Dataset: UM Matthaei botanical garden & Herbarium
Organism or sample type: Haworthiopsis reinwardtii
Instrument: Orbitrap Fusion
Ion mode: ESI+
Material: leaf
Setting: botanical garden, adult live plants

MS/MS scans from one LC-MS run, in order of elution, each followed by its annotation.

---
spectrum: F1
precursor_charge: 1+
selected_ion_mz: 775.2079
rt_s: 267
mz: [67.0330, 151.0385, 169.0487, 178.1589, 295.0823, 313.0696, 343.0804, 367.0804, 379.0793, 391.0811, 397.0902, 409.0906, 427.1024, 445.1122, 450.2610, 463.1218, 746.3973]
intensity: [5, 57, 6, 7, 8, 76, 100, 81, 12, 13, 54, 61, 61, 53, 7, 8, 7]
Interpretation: Likely formula C36H38O19 ([M+H]+, ion C36H39O19+). Estimated probability 0.94.
Structure candidates for C36H38O19 [M+H]+, most likely first: COc1cc(C(=O)OCC2OC(OC3C(c4c(OC)cc5oc(-c6ccc(O)c(O)c6)cc(=O)c5c4O)OC(CO)C(O)C3O)C(O)C(O)C2O)ccc1O (in silico) (13%); COc1cc(C(=O)OCC2OC(OC3C(c4c(O)cc5oc(-c6ccc(O)c(OC)c6)cc(=O)c5c4O)OC(CO)C(O)C3O)C(O)C(O)C2O)ccc1O (in silico) (8%); other (79%)
Peak assignments: 151.0385 C8H7O3+; 295.0823 C14H15O7+; 313.0696 C17H13O6+; 343.0804 C18H15O7+; 367.0804 C20H15O7+; 391.0811 C22H15O7+; 397.0902 C21H17O8+; 409.0906 C22H17O8+; 427.1024 C22H19O9+; 445.1122 C22H21O10+; 463.1218 C22H23O11+

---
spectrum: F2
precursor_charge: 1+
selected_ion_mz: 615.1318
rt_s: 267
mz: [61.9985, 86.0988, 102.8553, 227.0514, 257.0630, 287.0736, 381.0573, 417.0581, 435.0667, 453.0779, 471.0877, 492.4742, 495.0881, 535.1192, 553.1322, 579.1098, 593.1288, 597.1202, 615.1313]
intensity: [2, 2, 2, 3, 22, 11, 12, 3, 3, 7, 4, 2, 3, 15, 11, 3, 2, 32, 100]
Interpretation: Likely formula C27H28O15 ([M+Na]+, ion C27H28NaO15+). Estimated probability 0.91.
Structure candidates for C27H28O15 [M+Na]+, most likely first: CC(O)(CC(=O)O)CC(=O)OCC1OC(c2c(O)cc(O)c3c(=O)cc(-c4ccc(O)c(O)c4)oc23)C(O)C(O)C1O (12%); CC(O)(CC(=O)O)CC(=O)OCC1OC(c2c(-c3ccc(O)c(O)c3)oc3cc(O)cc(O)c3c2=O)C(O)C(O)C1O (12%); CC(O)(CC(=O)O)CC(=O)OCC1OC(c2c(O)cc3oc(-c4ccc(O)c(O)c4)cc(=O)c3c2O)C(O)C(O)C1O (10%); other (66%)
Peak assignments: 257.0630 C9H14NaO7+; 287.0736 C10H16NaO8+; 381.0573 C18H14NaO8+; 417.0581 C21H14NaO8+ (loss of C6H14O7); 453.0779 C21H18NaO10+ (loss of C6H10O5); 495.0881 C23H20NaO11+ (loss of C4H8O4); 535.1192 C26H24NaO11+ (loss of CH4O4); 553.1322 C26H26NaO12+ (loss of CH2O3); 597.1202 C27H26NaO14+ (loss of H2O); 615.1313 C27H28NaO15+ precursor

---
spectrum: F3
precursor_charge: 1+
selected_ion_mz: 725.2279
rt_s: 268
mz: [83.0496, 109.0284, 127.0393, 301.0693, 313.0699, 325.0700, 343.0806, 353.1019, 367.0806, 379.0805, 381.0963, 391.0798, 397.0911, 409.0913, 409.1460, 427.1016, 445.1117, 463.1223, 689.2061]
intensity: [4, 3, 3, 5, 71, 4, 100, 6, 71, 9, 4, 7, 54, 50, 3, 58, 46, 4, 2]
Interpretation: Likely formula C33H40O18 ([M+H]+, ion C33H41O18+). Estimated probability 0.92.
Peak assignments: 83.0496 C5H7O+; 313.0699 C17H13O6+; 325.0700 C18H13O6+; 343.0806 C18H15O7+; 353.1019 C20H17O6+; 367.0806 C20H15O7+; 379.0805 C21H15O7+; 391.0798 C22H15O7+; 397.0911 C21H17O8+; 409.0913 C22H17O8+; 427.1016 C22H19O9+; 445.1117 C22H21O10+; 463.1223 C22H23O11+

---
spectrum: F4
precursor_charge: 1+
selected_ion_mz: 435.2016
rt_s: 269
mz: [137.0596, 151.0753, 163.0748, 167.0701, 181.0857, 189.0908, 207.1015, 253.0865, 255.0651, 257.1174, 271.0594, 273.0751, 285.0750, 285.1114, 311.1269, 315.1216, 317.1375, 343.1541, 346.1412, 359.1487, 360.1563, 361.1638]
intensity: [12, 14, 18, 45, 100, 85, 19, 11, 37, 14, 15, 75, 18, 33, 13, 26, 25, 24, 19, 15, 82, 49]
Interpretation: The ion is C23H31O8+. Estimated probability 0.99.
Peak assignments: 137.0596 C8H9O2+; 151.0753 C9H11O2+; 163.0748 C10H11O2+; 167.0701 C9H11O3+; 181.0857 C10H13O3+; 189.0908 C12H13O2+; 207.1015 C12H15O3+; 257.1174 C16H17O3+ (loss of C7H14O5); 273.0751 C15H13O5+ (loss of C8H18O3); 285.1114 C17H17O4+ (loss of C6H14O4); 315.1216 C18H19O5+ (loss of C5H12O3); 317.1375 C18H21O5+ (loss of C5H10O3); 343.1541 C20H23O5+ (loss of C3H8O3); 346.1412 C19H22O6+•; 359.1487 C20H23O6+ (loss of C3H8O2); 360.1563 C20H24O6+•; 361.1638 C20H25O6+ (loss of C3H6O2)

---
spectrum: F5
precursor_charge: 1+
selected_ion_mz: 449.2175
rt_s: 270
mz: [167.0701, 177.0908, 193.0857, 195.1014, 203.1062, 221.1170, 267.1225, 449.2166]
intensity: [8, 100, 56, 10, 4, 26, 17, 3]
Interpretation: The ion is C24H33O8+. Estimated probability 0.96.
Peak assignments: 167.0701 C9H11O3+; 177.0908 C11H13O2+; 193.0857 C11H13O3+; 195.1014 C11H15O3+; 221.1170 C13H17O3+; 267.1225 C14H19O5+ (loss of C10H14O3); 449.2166 C24H33O8+ precursor

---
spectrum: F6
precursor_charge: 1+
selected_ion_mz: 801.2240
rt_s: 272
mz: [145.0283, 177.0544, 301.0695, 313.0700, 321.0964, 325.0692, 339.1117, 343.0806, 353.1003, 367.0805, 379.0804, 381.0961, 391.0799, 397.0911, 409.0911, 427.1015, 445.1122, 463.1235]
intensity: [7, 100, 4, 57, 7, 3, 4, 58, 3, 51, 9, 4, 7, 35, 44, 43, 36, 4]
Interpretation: [M+H]+ of C38H40O19: isoscoparin 2''-[6-(E)-feruloylglucoside], COc1cc(C=CC(=O)OCC2OC(OC3C(c4c(O)cc5oc(-c6ccc(O)c(OC)c6)cc(=O)c5c4O)OC(CO)C(O)C3O)C(O)C(O)C2O)ccc1O, or an isomer much like it. Likely class: Flavonoids. Estimated probability 0.97.
Peak assignments: 145.0283 C9H5O2+; 177.0544 C10H9O3+; 313.0700 C17H13O6+; 321.0964 C16H17O7+; 343.0806 C18H15O7+; 367.0805 C20H15O7+; 379.0804 C21H15O7+; 391.0799 C22H15O7+; 397.0911 C21H17O8+; 409.0911 C22H17O8+; 427.1015 C22H19O9+; 445.1122 C22H21O10+

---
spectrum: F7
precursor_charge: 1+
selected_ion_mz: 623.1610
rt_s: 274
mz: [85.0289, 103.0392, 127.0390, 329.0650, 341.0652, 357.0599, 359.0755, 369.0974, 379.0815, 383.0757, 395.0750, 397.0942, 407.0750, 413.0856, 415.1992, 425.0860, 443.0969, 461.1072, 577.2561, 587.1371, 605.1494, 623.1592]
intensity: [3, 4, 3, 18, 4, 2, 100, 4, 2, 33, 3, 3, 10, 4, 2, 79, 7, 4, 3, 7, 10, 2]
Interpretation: Likely formula C28H30O16 ([M+H]+, ion C28H31O16+). Likely class: Flavonoids. Estimated probability 1.00.
Structure candidates for C28H30O16 [M+H]+, most likely first: COc1c(O)c(C2OC(COC(=O)CC(C)(O)CC(=O)O)C(O)C(O)C2O)c2oc(-c3ccc(O)c(O)c3)cc(=O)c2c1O (in silico) (11%); other (89%)
Peak assignments: 329.0650 C17H13O7+; 359.0755 C18H15O8+; 383.0757 C20H15O8+; 413.0856 C21H17O9+; 425.0860 C22H17O9+ (loss of C6H14O7); 443.0969 C22H19O10+ (loss of C6H12O6); 461.1072 C22H21O11+ (loss of C6H10O5); 587.1371 C28H27O14+ (loss of 2 H2O); 605.1494 C28H29O15+ (loss of H2O); 623.1592 C28H31O16+ precursor

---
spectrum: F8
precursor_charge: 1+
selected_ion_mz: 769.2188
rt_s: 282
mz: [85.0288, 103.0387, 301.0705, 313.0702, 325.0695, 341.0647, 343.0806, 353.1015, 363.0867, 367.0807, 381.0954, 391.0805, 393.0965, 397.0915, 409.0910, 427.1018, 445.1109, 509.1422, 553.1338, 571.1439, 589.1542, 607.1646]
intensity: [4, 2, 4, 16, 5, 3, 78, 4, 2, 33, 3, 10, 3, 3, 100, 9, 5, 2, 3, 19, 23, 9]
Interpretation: Likely formula C34H40O20 ([M+H]+, ion C34H41O20+). Likely class: Flavonoids. Estimated probability 0.99.
Peak assignments: 313.0702 C17H13O6+; 325.0695 C18H13O6+; 343.0806 C18H15O7+; 353.1015 C20H17O6+; 367.0807 C20H15O7+; 391.0805 C22H15O7+; 409.0910 C22H17O8+; 427.1018 C22H19O9+; 571.1439 C28H27O13+ (loss of C6H14O7); 589.1542 C28H29O14+ (loss of C6H12O6); 607.1646 C28H31O15+ (loss of C6H10O5)

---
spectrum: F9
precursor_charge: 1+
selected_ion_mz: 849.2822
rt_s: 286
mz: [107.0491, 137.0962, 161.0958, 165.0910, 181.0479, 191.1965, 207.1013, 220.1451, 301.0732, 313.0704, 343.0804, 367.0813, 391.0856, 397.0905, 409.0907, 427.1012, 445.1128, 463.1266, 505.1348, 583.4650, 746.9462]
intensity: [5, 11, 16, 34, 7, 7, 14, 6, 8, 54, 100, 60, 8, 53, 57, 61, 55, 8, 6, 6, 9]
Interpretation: No confident match or formula.

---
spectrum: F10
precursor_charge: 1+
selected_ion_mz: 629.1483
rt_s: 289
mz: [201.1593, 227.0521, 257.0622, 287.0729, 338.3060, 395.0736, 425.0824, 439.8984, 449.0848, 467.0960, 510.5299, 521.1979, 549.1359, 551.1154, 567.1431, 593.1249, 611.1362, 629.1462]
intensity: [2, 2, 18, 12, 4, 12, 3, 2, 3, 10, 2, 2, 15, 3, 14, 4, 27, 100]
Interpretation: Likely formula C28H30O15 ([M+Na]+, ion C28H30NaO15+). Likely class: Flavonoids. Estimated probability 0.97.
Peak assignments: 227.0521 C8H12NaO6+; 257.0622 C9H14NaO7+; 287.0729 C10H16NaO8+; 395.0736 C19H16NaO8+; 449.0848 C22H18NaO9+ (loss of C6H12O6); 467.0960 C22H20NaO10+ (loss of C6H10O5); 549.1359 C27H26NaO11+ (loss of CH4O4); 551.1154 C26H24NaO12+ (loss of C2H6O3); 611.1362 C28H28NaO14+ (loss of H2O); 629.1462 C28H30NaO15+ precursor

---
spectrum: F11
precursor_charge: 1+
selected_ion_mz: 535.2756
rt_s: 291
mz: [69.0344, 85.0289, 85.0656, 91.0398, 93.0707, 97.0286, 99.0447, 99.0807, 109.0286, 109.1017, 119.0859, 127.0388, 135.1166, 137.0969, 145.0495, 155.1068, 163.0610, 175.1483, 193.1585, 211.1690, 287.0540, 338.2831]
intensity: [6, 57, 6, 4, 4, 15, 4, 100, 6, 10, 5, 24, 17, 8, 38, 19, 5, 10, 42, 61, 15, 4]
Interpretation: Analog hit: a known compound | CC1CCC2(O1)C(C)(C)CC(OC1OC(COC3OCC(O)(CO)C3O)C(O)C(O)C1O)CC2(C)O | [M+H-H2O]+ | delta +30.0106 | +CH2O. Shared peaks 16, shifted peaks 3. That gives C25H43O12+. Treat the relationship as a lead only.
Peak assignments: 85.0289 C4H5O2+; 85.0656 C5H9O+; 93.0707 C7H9+; 97.0286 C5H5O2+; 99.0447 C5H7O2+; 99.0807 C6H11O+; 109.1017 C8H13+; 119.0859 C9H11+; 127.0388 C6H7O3+; 135.1166 C10H15+; 137.0969 C9H13O+; 145.0495 C6H9O4+; 155.1068 C9H15O2+; 163.0610 C6H11O5+; 175.1483 C13H19+; 193.1585 C13H21O+; 211.1690 C13H23O2+

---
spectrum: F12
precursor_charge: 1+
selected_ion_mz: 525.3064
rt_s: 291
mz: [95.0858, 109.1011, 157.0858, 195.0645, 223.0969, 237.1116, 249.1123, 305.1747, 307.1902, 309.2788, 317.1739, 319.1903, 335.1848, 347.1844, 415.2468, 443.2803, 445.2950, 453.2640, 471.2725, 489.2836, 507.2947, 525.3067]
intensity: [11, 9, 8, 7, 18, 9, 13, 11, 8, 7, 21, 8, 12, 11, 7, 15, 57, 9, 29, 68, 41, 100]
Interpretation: Tentative composition C28H45O9+. Estimated probability 0.63.
Peak assignments: 95.0858 C7H11+; 109.1011 C8H13+; 157.0858 C8H13O3+; 195.0645 C10H11O4+; 223.0969 C12H15O4+; 237.1116 C13H17O4+; 249.1123 C14H17O4+; 305.1747 C18H25O4+; 307.1902 C18H27O4+; 309.2788 C20H37O2+; 317.1739 C19H25O4+; 319.1903 C19H27O4+; 335.1848 C19H27O5+ (loss of C9H18O4); 347.1844 C20H27O5+ (loss of C8H18O4); 415.2468 C25H35O5+ (loss of C3H10O4); 443.2803 C27H39O5+ (loss of CH6O4); 445.2950 C27H41O5+ (loss of CH4O4); 453.2640 C28H37O5+ (loss of H8O4); 471.2725 C28H39O6+ (loss of 3 H2O); 489.2836 C28H41O7+ (loss of 2 H2O); 507.2947 C28H43O8+ (loss of H2O); 525.3067 C28H45O9+ precursor

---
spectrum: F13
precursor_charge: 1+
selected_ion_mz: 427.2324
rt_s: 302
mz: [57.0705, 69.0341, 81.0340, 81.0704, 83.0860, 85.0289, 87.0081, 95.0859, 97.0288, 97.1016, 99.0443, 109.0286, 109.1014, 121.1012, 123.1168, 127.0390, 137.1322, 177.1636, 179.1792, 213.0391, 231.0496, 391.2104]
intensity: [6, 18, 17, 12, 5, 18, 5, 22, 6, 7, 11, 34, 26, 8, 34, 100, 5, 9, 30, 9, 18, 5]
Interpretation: The ion is C22H35O8+. Estimated probability 0.98.
Peak assignments: 57.0705 C4H9+; 69.0341 C4H5O+; 81.0340 C5H5O+; 81.0704 C6H9+; 83.0860 C6H11+; 85.0289 C4H5O2+; 87.0081 C3H3O3+; 95.0859 C7H11+; 97.0288 C5H5O2+; 97.1016 C7H13+; 99.0443 C5H7O2+; 109.0286 C6H5O2+; 109.1014 C8H13+; 121.1012 C9H13+; 123.1168 C9H15+; 127.0390 C6H7O3+; 137.1322 C10H17+; 177.1636 C13H21+; 179.1792 C13H23+; 213.0391 C9H9O6+; 231.0496 C9H11O7+ (loss of C13H24O); 391.2104 C22H31O6+ (loss of 2 H2O)

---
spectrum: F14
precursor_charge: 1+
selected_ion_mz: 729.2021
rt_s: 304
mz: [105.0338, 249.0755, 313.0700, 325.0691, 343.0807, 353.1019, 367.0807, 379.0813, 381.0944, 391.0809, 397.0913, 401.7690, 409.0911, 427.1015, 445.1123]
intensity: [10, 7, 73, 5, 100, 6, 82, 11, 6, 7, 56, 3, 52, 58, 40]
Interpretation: Likely formula C35H36O17 ([M+H]+, ion C35H37O17+). Likely class: Flavonoids. Estimated probability 0.93.
Peak assignments: 105.0338 C7H5O+; 249.0755 C13H13O5+; 313.0700 C17H13O6+; 343.0807 C18H15O7+; 353.1019 C20H17O6+; 367.0807 C20H15O7+; 379.0813 C21H15O7+; 391.0809 C22H15O7+; 397.0913 C21H17O8+; 409.0911 C22H17O8+; 427.1015 C22H19O9+; 445.1123 C22H21O10+

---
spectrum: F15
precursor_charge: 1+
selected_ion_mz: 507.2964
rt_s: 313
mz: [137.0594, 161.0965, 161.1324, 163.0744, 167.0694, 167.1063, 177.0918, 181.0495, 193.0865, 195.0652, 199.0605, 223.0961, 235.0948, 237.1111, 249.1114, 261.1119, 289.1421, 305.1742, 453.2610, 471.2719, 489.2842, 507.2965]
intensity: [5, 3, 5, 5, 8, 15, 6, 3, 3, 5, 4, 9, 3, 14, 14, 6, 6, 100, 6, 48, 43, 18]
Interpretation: Unknown.

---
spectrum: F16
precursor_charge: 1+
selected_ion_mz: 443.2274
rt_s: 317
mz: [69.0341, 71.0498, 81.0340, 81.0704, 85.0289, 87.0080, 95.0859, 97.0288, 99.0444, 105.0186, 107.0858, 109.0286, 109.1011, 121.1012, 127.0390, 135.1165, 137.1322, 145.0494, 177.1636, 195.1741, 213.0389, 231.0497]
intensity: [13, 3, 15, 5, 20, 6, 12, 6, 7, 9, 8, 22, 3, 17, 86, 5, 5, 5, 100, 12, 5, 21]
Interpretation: The ion is C22H35O9+. Estimated probability 0.99.
Peak assignments: 69.0341 C4H5O+; 81.0340 C5H5O+; 81.0704 C6H9+; 85.0289 C4H5O2+; 87.0080 C3H3O3+; 95.0859 C7H11+; 97.0288 C5H5O2+; 99.0444 C5H7O2+; 105.0186 C3H5O4+; 107.0858 C8H11+; 109.0286 C6H5O2+; 121.1012 C9H13+; 127.0390 C6H7O3+; 135.1165 C10H15+; 137.1322 C10H17+; 145.0494 C6H9O4+; 177.1636 C13H21+; 195.1741 C13H23O+; 213.0389 C9H9O6+; 231.0497 C9H11O7+

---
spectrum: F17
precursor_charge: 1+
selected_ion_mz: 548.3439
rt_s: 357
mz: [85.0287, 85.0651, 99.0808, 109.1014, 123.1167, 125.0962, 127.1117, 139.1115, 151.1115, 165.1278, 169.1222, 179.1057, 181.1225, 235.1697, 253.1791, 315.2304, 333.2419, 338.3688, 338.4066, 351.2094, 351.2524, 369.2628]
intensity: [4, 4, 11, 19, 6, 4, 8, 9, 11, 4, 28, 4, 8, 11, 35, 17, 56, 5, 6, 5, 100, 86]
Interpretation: Likely formula C27H46O10 ([M+NH4]+, ion C27H50NO10+). Estimated probability 0.96.
Peak assignments: 85.0287 C4H5O2+; 85.0651 C5H9O+; 99.0808 C6H11O+; 109.1014 C8H13+; 123.1167 C9H15+; 125.0962 C8H13O+; 127.1117 C8H15O+; 139.1115 C9H15O+; 151.1115 C10H15O+; 169.1222 C10H17O2+; 181.1225 C11H17O2+; 235.1697 C15H23O2+; 253.1791 C15H25O3+; 351.2524 C21H35O4+ (loss of C6H15NO6); 369.2628 C21H37O5+ (loss of C6H13NO5)

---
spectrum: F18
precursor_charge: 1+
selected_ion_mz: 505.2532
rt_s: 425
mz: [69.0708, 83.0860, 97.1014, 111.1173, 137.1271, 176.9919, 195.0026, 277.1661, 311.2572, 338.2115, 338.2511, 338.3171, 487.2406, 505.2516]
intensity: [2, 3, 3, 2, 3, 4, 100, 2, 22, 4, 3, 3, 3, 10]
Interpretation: Likely formula C22H43O9P ([M+Na]+, ion C22H43NaO9P+). Likely class: Glycerophospholipids. Estimated probability 0.97.
Peak assignments: 195.0026 C3H9NaO6P+; 505.2516 C22H43NaO9P+ precursor

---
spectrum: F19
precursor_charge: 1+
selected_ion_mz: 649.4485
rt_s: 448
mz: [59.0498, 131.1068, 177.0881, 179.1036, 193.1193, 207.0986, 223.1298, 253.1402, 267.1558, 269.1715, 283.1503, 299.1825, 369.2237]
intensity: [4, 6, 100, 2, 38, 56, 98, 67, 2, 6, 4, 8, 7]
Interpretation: No confident match or formula.

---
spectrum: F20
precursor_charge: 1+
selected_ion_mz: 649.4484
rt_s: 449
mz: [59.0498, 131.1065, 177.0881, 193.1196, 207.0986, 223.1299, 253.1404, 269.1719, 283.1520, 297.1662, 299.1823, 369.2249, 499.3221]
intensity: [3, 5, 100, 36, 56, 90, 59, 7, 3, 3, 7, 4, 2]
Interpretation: No confident match or formula.

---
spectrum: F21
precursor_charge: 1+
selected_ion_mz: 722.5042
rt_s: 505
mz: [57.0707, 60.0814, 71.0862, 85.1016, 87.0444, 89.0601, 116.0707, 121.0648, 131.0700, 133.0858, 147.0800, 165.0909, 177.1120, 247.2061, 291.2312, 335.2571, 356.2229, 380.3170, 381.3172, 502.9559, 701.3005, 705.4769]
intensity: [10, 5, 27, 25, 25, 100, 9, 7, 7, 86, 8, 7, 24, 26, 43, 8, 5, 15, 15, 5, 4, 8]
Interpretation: The ion is C37H72NO12+. Likely class: Phenol ethers. Estimated probability 0.98.
Peak assignments: 57.0707 C4H9+; 71.0862 C5H11+; 85.1016 C6H13+; 87.0444 C4H7O2+; 89.0601 C4H9O2+; 121.0648 C8H9O+; 131.0700 C6H11O3+; 133.0858 C6H13O3+; 147.0800 C10H11O+; 165.0909 C10H13O2+; 177.1120 C8H17O4+; 247.2061 C17H27O+; 291.2312 C19H31O2+; 335.2571 C21H35O3+; 356.2229 C22H30NO3+; 380.3170 C23H42NO3+; 381.3172 C27H41O+; 705.4769 C37H69O12+ (loss of NH3)
